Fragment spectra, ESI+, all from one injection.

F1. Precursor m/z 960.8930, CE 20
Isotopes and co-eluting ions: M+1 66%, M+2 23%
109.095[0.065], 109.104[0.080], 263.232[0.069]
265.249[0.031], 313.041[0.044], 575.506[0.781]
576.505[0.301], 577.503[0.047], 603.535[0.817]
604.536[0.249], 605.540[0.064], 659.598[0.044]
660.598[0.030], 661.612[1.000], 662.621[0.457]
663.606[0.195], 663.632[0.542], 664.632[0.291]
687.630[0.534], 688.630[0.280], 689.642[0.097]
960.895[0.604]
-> Level 3: TG 58:2 | C61H114O6 | [M+NH4]+. Only the total of carbons and double bonds is known. RT 645 s.
Peak formulas, by exact mass: m/z 960.895 C61H118NO6+ (precursor); m/z 689.642 C45H85O4+; m/z 687.630 C45H83O4+; m/z 663.632 C43H83O4+; m/z 661.612 C43H81O4+; m/z 659.598 C43H79O4+; m/z 603.535 C39H71O4+; m/z 575.506 C37H67O4+

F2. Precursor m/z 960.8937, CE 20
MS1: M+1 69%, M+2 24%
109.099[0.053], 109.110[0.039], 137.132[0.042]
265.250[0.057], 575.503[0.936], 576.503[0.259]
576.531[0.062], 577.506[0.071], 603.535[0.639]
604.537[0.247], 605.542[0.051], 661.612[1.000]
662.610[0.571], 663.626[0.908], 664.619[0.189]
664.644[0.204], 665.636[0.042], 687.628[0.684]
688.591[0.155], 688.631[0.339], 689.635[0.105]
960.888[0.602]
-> Precursor ion composition C61H118NO6+; no structure assigned. RT 645 s.
Peak formulas, by exact mass: m/z 960.888 C61H118NO6+ (precursor); m/z 687.628 C45H83O4+; m/z 663.626 C43H83O4+; m/z 662.610 C42H80NO4+; m/z 661.612 C43H81O4+; m/z 603.535 C39H71O4+; m/z 575.503 C37H67O4+; m/z 137.132 C10H17+

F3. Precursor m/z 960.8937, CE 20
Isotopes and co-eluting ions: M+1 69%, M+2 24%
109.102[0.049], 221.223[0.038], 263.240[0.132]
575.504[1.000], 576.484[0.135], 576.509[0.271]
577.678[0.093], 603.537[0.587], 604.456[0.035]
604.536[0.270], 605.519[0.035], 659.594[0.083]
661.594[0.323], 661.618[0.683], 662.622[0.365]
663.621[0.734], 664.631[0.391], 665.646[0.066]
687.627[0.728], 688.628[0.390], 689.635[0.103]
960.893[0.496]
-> Level 3: TG 58:2 | C61H114O6 | [M+NH4]+. RT 645 s.
Peak formulas, by exact mass: m/z 960.893 C61H118NO6+ (precursor); m/z 689.635 C44H83NO4+•; m/z 687.627 C45H83O4+; m/z 665.646 C43H85O4+; m/z 659.594 C43H79O4+; m/z 603.537 C39H71O4+; m/z 575.504 C37H67O4+; m/z 109.102 C8H13+

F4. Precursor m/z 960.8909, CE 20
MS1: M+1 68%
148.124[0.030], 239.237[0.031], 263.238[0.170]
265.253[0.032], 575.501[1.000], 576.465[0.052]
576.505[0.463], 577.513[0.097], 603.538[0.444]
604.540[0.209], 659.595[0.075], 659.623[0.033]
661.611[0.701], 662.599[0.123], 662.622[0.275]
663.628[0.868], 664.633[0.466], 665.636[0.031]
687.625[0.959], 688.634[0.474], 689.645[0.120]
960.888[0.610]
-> Lipid: TG 58:2 (C61H114O6, [M+NH4]+). RT 646 s.
Peak formulas, by exact mass: m/z 960.888 C61H118NO6+ (precursor); m/z 689.645 C45H85O4+; m/z 688.634 C45H84O4+•; m/z 687.625 C45H83O4+; m/z 663.628 C43H83O4+; m/z 661.611 C43H81O4+; m/z 659.595 C43H79O4+; m/z 603.538 C39H71O4+; m/z 575.501 C37H67O4+; m/z 263.238 C18H31O+

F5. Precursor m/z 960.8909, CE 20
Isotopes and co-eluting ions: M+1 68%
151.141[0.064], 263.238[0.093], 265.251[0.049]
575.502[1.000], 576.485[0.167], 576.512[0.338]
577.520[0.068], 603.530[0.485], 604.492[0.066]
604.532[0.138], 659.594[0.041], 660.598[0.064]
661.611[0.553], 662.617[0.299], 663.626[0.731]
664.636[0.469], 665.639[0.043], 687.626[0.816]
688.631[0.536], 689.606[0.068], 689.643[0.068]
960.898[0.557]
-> Level 3: TG 58:2 | C61H114O6 | [M+NH4]+. Sum composition; the individual chains are not resolved. RT 646 s.
Peak formulas, by exact mass: m/z 960.898 C61H118NO6+ (precursor); m/z 689.643 C45H85O4+; m/z 689.606 C44H81O5+; m/z 687.626 C45H83O4+; m/z 663.626 C43H83O4+; m/z 661.611 C43H81O4+; m/z 659.594 C43H79O4+; m/z 577.520 C37H69O4+; m/z 576.512 C37H68O4+•; m/z 575.502 C37H67O4+; m/z 265.251 C18H33O+; m/z 263.238 C18H31O+

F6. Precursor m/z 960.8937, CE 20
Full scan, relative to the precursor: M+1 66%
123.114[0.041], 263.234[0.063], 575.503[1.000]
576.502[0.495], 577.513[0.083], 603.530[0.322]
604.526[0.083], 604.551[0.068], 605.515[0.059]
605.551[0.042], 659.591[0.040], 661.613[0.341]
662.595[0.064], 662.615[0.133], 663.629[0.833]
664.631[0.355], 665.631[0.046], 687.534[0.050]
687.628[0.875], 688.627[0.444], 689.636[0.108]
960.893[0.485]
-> The ion is C61H118NO6+. Likely class: Glycerolipids. RT 646 s.
Peak formulas, by exact mass: m/z 960.893 C61H118NO6+ (precursor); m/z 688.627 C44H82NO4+; m/z 687.628 C45H83O4+; m/z 663.629 C43H83O4+; m/z 661.613 C43H81O4+; m/z 605.551 C39H73O4+; m/z 605.515 C38H69O5+; m/z 604.551 C35H74NO6+; m/z 604.526 C38H70NO4+; m/z 575.503 C37H67O4+

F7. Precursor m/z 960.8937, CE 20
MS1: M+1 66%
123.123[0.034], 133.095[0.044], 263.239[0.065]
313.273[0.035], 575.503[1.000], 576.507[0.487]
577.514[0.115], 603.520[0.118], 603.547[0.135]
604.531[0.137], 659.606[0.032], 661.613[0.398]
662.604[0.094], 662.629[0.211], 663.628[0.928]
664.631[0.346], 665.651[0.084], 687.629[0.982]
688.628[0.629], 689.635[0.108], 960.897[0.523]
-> The ion is C61H118NO6+. RT 646 s.
Peak formulas, by exact mass: m/z 960.897 C61H118NO6+ (precursor); m/z 688.628 C44H82NO4+; m/z 687.629 C45H83O4+; m/z 663.628 C43H83O4+; m/z 662.604 C42H80NO4+; m/z 661.613 C43H81O4+; m/z 604.531 C38H70NO4+; m/z 603.520 C38H69NO4+•; m/z 575.503 C37H67O4+

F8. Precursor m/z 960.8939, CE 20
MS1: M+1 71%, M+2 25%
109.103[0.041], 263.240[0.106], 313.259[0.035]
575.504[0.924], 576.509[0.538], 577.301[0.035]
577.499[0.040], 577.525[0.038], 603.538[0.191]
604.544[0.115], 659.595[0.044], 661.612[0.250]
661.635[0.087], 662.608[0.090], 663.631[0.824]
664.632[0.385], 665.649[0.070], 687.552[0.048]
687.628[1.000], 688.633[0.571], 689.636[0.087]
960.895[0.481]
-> Level 3: TG 58:2 | C61H114O6 | [M+NH4]+. RT 647 s.
Peak formulas, by exact mass: m/z 960.895 C61H118NO6+ (precursor); m/z 688.633 C45H84O4+•; m/z 687.628 C45H83O4+; m/z 663.631 C43H83O4+; m/z 662.608 C42H80NO4+; m/z 661.612 C43H81O4+; m/z 659.595 C43H79O4+; m/z 604.544 C39H72O4+•; m/z 603.538 C39H71O4+; m/z 576.509 C37H68O4+•; m/z 575.504 C37H67O4+

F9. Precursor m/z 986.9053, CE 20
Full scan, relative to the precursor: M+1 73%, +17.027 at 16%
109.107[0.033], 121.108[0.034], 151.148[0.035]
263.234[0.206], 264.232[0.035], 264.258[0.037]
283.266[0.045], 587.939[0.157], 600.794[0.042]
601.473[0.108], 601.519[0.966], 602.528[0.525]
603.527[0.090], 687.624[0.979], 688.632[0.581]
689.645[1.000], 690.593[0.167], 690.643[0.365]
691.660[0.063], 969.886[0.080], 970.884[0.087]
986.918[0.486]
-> The ion is C63H120NO6+. RT 647 s.
Peak formulas, by exact mass: m/z 986.918 C63H120NO6+ (precursor); m/z 970.884 C62H116NO6+ loss of CH4; m/z 969.886 C63H117O6+ loss of NH3; m/z 691.660 C45H87O4+; m/z 690.643 C44H84NO4+; m/z 689.645 C45H85O4+; m/z 602.528 C39H70O4+•; m/z 601.519 C39H69O4+

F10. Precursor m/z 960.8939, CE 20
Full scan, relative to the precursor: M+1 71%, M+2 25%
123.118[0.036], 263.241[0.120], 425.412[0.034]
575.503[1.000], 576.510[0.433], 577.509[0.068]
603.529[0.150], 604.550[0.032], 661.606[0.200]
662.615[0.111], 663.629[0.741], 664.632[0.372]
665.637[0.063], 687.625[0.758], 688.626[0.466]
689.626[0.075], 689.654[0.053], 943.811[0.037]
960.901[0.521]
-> The ion is C61H118NO6+. Likely class: Glycerolipids. RT 647 s.
Peak formulas, by exact mass: m/z 960.901 C61H118NO6+ (precursor); m/z 688.626 C44H82NO4+; m/z 687.625 C45H83O4+; m/z 663.629 C43H83O4+; m/z 576.510 C37H68O4+•; m/z 575.503 C37H67O4+

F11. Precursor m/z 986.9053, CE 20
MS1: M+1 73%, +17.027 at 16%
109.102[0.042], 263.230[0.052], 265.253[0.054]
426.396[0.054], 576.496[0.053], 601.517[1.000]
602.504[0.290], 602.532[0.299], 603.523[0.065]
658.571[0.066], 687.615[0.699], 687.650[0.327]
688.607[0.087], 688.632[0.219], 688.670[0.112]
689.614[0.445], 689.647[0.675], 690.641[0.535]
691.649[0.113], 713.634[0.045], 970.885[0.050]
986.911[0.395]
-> The ion is C63H120NO6+. RT 647 s.
Peak formulas, by exact mass: m/z 986.911 C63H120NO6+ (precursor); m/z 970.885 C62H116NO6+ loss of CH4; m/z 690.641 C44H84NO4+; m/z 689.647 C45H85O4+; m/z 688.632 C45H84O4+•; m/z 687.650 C42H87O6+; m/z 687.615 C44H81NO4+•; m/z 602.532 C35H72NO6+; m/z 601.517 C39H69O4+; m/z 576.496 C36H66NO4+; m/z 426.396 C26H52NO3+; m/z 265.253 C18H33O+; m/z 109.102 C8H13+

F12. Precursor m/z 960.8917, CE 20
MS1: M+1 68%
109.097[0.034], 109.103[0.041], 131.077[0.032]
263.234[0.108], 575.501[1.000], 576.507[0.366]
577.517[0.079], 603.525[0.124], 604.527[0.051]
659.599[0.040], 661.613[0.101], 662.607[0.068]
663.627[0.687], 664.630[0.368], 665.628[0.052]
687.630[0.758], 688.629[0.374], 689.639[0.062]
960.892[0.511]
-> triacylglycerol; TG 58:2; C61H114O6; [M+NH4]+. RT 648 s.
Peak formulas, by exact mass: m/z 960.892 C61H118NO6+ (precursor); m/z 687.630 C45H83O4+; m/z 663.627 C43H83O4+; m/z 662.607 C42H80NO4+; m/z 661.613 C43H81O4+; m/z 659.599 C43H79O4+; m/z 603.525 C38H69NO4+•; m/z 577.517 C37H69O4+; m/z 575.501 C37H67O4+

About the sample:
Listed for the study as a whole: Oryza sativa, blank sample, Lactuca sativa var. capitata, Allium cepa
Instrument: Waters Xevo G2 Q-Tof
Sample: tissue: caryopsis; cultivar: Tachisuzuka; organism: Oryza sativa
Title: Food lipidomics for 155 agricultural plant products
